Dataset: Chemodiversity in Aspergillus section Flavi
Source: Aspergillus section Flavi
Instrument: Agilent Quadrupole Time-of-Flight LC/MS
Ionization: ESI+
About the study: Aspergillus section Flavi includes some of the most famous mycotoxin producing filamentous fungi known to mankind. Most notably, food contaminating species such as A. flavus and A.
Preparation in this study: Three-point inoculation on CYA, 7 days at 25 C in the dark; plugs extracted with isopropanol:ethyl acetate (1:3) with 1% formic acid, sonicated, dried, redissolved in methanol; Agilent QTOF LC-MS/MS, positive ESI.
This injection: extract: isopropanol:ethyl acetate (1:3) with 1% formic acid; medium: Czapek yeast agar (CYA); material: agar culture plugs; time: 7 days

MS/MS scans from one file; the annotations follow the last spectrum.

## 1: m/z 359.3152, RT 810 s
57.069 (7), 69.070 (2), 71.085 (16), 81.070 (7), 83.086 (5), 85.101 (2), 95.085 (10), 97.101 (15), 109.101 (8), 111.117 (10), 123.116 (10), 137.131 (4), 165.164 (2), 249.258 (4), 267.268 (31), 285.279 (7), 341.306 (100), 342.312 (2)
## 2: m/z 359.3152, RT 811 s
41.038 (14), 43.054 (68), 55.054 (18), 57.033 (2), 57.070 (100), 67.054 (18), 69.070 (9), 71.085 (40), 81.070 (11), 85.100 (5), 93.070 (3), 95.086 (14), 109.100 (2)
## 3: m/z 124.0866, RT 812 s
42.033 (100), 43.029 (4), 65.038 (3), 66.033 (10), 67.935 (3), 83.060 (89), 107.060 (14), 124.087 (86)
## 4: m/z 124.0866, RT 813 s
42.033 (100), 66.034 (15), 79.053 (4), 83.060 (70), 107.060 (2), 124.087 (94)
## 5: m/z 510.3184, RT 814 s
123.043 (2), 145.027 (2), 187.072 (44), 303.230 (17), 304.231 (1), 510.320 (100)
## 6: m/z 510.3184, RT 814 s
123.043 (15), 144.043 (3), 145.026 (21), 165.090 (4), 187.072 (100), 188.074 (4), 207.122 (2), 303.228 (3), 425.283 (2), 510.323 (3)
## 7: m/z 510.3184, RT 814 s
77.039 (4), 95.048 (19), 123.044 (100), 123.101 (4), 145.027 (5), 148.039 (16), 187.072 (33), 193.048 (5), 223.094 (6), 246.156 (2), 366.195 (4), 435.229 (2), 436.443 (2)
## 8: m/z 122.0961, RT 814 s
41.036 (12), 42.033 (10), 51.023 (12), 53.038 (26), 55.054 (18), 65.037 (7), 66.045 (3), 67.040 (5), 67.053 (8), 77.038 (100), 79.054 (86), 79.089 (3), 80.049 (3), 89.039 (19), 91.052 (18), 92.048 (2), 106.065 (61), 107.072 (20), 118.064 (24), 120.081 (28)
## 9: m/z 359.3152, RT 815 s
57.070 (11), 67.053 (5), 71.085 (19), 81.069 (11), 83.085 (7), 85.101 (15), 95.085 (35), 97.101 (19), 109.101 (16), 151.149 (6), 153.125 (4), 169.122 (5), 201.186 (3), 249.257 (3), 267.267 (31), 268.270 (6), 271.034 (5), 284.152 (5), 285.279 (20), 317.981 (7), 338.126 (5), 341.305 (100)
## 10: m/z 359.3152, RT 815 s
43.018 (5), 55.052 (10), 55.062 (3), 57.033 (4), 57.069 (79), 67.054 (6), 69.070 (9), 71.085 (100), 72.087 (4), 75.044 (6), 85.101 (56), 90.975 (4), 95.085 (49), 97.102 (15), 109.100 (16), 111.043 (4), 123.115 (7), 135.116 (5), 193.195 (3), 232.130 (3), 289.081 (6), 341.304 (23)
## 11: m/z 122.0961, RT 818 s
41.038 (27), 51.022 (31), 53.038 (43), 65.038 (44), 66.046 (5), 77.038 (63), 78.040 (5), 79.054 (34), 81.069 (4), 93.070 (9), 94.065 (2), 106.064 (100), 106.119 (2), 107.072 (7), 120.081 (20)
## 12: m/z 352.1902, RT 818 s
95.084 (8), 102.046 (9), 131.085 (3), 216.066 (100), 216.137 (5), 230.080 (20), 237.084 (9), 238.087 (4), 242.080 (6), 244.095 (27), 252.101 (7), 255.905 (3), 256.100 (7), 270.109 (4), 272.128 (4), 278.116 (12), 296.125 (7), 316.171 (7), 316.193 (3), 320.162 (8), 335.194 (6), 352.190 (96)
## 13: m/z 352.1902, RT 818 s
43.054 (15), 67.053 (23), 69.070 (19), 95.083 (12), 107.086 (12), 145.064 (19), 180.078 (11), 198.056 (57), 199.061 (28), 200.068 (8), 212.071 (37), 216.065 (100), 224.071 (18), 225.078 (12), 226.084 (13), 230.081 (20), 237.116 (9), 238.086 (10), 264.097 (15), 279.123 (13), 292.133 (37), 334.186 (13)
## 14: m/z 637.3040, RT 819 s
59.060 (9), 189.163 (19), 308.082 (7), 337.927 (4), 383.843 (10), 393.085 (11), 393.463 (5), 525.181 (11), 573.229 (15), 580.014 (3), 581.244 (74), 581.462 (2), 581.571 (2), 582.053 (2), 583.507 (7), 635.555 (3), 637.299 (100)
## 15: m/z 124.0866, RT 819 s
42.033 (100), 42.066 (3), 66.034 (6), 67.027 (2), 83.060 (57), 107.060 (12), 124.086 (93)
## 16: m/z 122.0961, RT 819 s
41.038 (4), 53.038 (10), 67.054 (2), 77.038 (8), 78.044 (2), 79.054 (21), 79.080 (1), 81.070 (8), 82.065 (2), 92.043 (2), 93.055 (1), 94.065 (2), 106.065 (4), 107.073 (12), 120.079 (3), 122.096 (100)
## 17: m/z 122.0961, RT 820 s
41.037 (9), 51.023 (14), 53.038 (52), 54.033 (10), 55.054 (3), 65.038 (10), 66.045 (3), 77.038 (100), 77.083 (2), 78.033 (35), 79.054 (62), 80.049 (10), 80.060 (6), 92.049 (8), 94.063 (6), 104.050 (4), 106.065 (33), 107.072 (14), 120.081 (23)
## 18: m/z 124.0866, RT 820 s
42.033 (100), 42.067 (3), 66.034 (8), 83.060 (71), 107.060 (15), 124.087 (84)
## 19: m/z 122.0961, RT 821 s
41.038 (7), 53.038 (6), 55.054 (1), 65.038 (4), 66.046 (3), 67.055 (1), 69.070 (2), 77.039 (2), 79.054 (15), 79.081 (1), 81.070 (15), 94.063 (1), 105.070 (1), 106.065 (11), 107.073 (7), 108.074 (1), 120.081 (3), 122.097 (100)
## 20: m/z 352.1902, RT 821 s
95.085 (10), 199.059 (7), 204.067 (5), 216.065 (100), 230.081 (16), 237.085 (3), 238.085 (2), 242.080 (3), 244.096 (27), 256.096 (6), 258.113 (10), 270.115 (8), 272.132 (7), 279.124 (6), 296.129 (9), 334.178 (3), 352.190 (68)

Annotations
1 (359.3152): C21H42O4, [M+H]+: MG 18:0 or an isomer (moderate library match). Branching and the place of the chain on the backbone are not determined. Belongs to monoacylglycerol.
Peaks:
57.069 = C4H9+
69.070 = C5H9+
71.085 = C5H11+
81.070 = C6H9+
83.086 = C6H11+
85.101 = C6H13+
95.085 = C7H11+
97.101 = C7H13+
109.101 = C8H13+
111.117 = C8H15+
123.116 = C9H15+
137.131 = C10H17+
165.164 = C12H21+ loss of C9H22O4
249.258 = C18H33+ loss of C3H10O4
267.268 = C18H35O+ loss of C3H8O3
285.279 = C18H37O2+ loss of C3H6O2
341.306 = C21H41O3+ loss of H2O
2 (359.3152): Ion C21H43O4+, likely [M+H]+ of C21H42O4; structure open. Class: Glycerolipids.
Peaks:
41.038 = C3H5+
43.054 = C3H7+
55.054 = C4H7+
57.070 = C4H9+
67.054 = C5H7+
69.070 = C5H9+
71.085 = C5H11+
81.070 = C6H9+
85.100 = C6H13+
95.086 = C7H11+
3 (124.0866): Composition C6H10N3+; not identified further.
Peaks:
42.033 = C2H4N+ loss of C4H6N2
66.033 = C4H4N+ loss of C2H6N2
83.060 = C4H7N2+ loss of C2H3N
107.060 = C6H7N2+ loss of NH3
124.087 = C6H10N3+ precursor
4 (124.0866): Composition C6H10N3+; not identified further.
Peaks:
42.033 = C2H4N+ loss of C4H6N2
66.034 = C4H4N+ loss of C2H6N2
83.060 = C4H7N2+ loss of C2H3N
124.087 = C6H10N3+ precursor
5 (510.3184): No annotation.
6 (510.3184): Unknown.
7 (510.3184): Not annotated.
8 (122.0961): Ion C8H12N+, likely [M+H]+ of C8H11N; structure open. Class: Pyridines and derivatives.
Possible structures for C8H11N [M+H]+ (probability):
2,4,6-Trimethylpyridine, Cc1cc(C)nc(C)c1 28%
2,3,6-trimethylpyridine, Cc1ccc(C)c(C)n1 6%
2,3,5-Trimethylpyridine, Cc1cnc(C)c(C)c1 4%
other 62%
Peaks:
42.033 = C2H4N+ loss of C6H8
51.023 = C4H3+ loss of C4H9N
53.038 = C4H5+ loss of C4H7N
55.054 = C4H7+ loss of C4H5N
77.038 = C6H5+ loss of C2H7N
79.054 = C6H7+ loss of C2H5N
106.065 = C7H8N+ loss of CH4
107.072 = C7H9N+•
9 (359.3152): Tentative: MG 18:0 (C21H42O4, [M+H]+). (monoacylglycerol).
Peaks:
57.070 = C4H9+
71.085 = C5H11+
81.069 = C6H9+
83.085 = C6H11+
85.101 = C6H13+
95.085 = C7H11+
97.101 = C7H13+
109.101 = C8H13+
151.149 = C11H19+
249.257 = C18H33+ loss of C3H10O4
267.267 = C18H35O+ loss of C3H8O3
285.279 = C18H37O2+ loss of C3H6O2
341.305 = C21H41O3+ loss of H2O
10 (359.3152): Lipid MG 18:0 (C21H42O4, [M+H]+); chains and positions are not fixed.
Peaks:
43.018 = C2H3O+
57.069 = C4H9+
67.054 = C5H7+
69.070 = C5H9+
71.085 = C5H11+
75.044 = C3H7O2+
85.101 = C6H13+
95.085 = C7H11+
135.116 = C10H15+
341.304 = C21H41O3+ loss of H2O
11 (122.0961): Ion C8H12N+, likely [M+H]+ of C8H11N; structure open. Class: Pyridines and derivatives.
Possible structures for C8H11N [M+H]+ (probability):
2,4,6-Trimethylpyridine, Cc1cc(C)nc(C)c1 28%
2,3,6-trimethylpyridine, Cc1ccc(C)c(C)n1 6%
2,3,5-Trimethylpyridine, Cc1cnc(C)c(C)c1 4%
other 62%
Peaks:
41.038 = C3H5+ loss of C5H7N
51.022 = C4H3+ loss of C4H9N
53.038 = C4H5+ loss of C4H7N
65.038 = C5H5+ loss of C3H7N
77.038 = C6H5+ loss of C2H7N
79.054 = C6H7+ loss of C2H5N
93.070 = C7H9+ loss of CH3N
106.064 = C7H8N+ loss of CH4
12 (352.1902): Composition C22H26NO3+; not identified further.
Peaks:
216.066 = C12H10NO3+ loss of C10H16
216.137 = C14H18NO+ loss of C8H8O2
230.080 = C13H12NO3+ loss of C9H14
242.080 = C14H12NO3+ loss of C8H14
244.095 = C14H14NO3+ loss of C8H12
252.101 = C16H14NO2+ loss of C6H12O
272.128 = C16H18NO3+ loss of C6H8
278.116 = C18H16NO2+ loss of C4H10O
316.171 = C22H22NO+ loss of 2 H2O
320.162 = C21H22NO2+ loss of CH4O
352.190 = C22H26NO3+ precursor
13 (352.1902): Composition C22H26NO3+; not identified further.
Peaks:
43.054 = C3H7+
67.053 = C5H7+
69.070 = C5H9+
107.086 = C8H11+
145.064 = C10H9O+
180.078 = C10H12O3+•
212.071 = C13H10NO2+ loss of C9H16O
216.065 = C12H10NO3+ loss of C10H16
224.071 = C14H10NO2+ loss of C8H16O
225.078 = C14H11NO2+•
230.081 = C13H12NO3+ loss of C9H14
238.086 = C15H12NO2+ loss of C7H14O
279.123 = C18H17NO2+•
292.133 = C19H18NO2+ loss of C3H8O
14 (637.3040): Not annotated.
15 (124.0866): Composition C6H10N3+; not identified further.
Peaks:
42.033 = C2H4N+ loss of C4H6N2
66.034 = C4H4N+ loss of C2H6N2
83.060 = C4H7N2+ loss of C2H3N
107.060 = C6H7N2+ loss of NH3
124.086 = C6H10N3+ precursor
16 (122.0961): Composition C8H12N+; not identified further. Class: Pyridines and derivatives.
Peaks:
41.038 = C3H5+ loss of C5H7N
53.038 = C4H5+ loss of C4H7N
67.054 = C5H7+ loss of C3H5N
77.038 = C6H5+ loss of C2H7N
79.054 = C6H7+ loss of C2H5N
81.070 = C6H9+ loss of C2H3N
82.065 = C5H8N+ loss of C3H4
94.065 = C6H8N+ loss of C2H4
106.065 = C7H8N+ loss of CH4
107.073 = C7H9N+•
122.096 = C8H12N+ precursor
17 (122.0961): Composition C8H12N+; not identified further. Class: Pyridines and derivatives.
Peaks:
51.023 = C4H3+ loss of C4H9N
53.038 = C4H5+ loss of C4H7N
54.033 = C3H4N+ loss of C5H8
65.038 = C5H5+ loss of C3H7N
77.038 = C6H5+ loss of C2H7N
78.033 = C5H4N+ loss of C3H8
79.054 = C6H7+ loss of C2H5N
80.049 = C5H6N+ loss of C3H6
92.049 = C6H6N+ loss of C2H6
106.065 = C7H8N+ loss of CH4
107.072 = C7H9N+•
18 (124.0866): Composition C6H10N3+; not identified further.
Peaks:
42.033 = C2H4N+ loss of C4H6N2
66.034 = C4H4N+ loss of C2H6N2
83.060 = C4H7N2+ loss of C2H3N
107.060 = C6H7N2+ loss of NH3
124.087 = C6H10N3+ precursor
19 (122.0961): Composition C8H12N+; not identified further. Class: Pyridines and derivatives.
Peaks:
41.038 = C3H5+ loss of C5H7N
53.038 = C4H5+ loss of C4H7N
55.054 = C4H7+ loss of C4H5N
65.038 = C5H5+ loss of C3H7N
69.070 = C5H9+ loss of C3H3N
77.039 = C6H5+ loss of C2H7N
79.054 = C6H7+ loss of C2H5N
81.070 = C6H9+ loss of C2H3N
105.070 = C8H9+ loss of NH3
106.065 = C7H8N+ loss of CH4
107.073 = C7H9N+•
122.097 = C8H12N+ precursor
20 (352.1902): Composition C22H26NO3+; not identified further.
Peaks:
95.085 = C7H11+
216.065 = C12H10NO3+ loss of C10H16
230.081 = C13H12NO3+ loss of C9H14
244.096 = C14H14NO3+ loss of C8H12
256.096 = C15H14NO3+ loss of C7H12
296.129 = C18H18NO3+ loss of C4H8
352.190 = C22H26NO3+ precursor
